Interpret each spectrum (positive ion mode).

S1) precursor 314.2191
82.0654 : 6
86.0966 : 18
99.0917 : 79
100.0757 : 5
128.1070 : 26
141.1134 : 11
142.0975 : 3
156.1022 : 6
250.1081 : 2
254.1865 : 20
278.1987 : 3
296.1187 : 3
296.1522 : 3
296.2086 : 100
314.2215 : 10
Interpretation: Peaks explained: 296.2086 C14H26N5O2+, 254.1865 C13H24N3O2+, 128.1070 C7H14NO+, 99.0917 C5H11N2+. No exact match. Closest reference: leupeptin, CC(=O)NC(CC(C)C)C(=O)NC(CC(C)C)C(=O)NC(C=O)CCCN=C(N)N ([M+H]+ 427.3027), shifted by -113.0841 (-C6H11NO). Likely C14H27N5O3, observed as [M+H]+. The scaffold is a hypothesis. Eluted at 3.1 min.

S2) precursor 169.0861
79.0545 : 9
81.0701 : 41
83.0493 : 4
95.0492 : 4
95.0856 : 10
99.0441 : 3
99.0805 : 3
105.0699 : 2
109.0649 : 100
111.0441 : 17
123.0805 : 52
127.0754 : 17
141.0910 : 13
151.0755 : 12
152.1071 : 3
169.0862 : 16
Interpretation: Peaks explained: 109.0649 C7H9O+, 81.0701 C6H9+. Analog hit: 3-hydroxy-4,6-nonadienoic acid | CCC=CC=CC(O)CC(=O)O | [M+H-H2O]+ | delta +15.9949 | +O. Ion formula C9H13O3+. The scaffold is a hypothesis. Eluted at 3.1 min.

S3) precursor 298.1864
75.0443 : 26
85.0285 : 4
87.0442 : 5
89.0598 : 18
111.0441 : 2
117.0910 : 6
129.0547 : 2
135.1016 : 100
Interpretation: Peaks explained: 135.1016 C6H15O3+, 75.0443 C3H7O2+. C12H28NO7+; most likely C12H24O7 as [M+NH4]+. No structure assigned. Confidence 0.99. Eluted at 3.2 min.

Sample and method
Source given for the study: environmental samples
MS platform: Q Exactive
Preparation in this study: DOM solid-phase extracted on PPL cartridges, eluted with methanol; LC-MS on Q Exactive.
Extract: PPL solid-phase extraction, methanol
Material: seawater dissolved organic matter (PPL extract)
Setting: water depth 2 m
Title: DOM - Patagonia Fjord
Tags: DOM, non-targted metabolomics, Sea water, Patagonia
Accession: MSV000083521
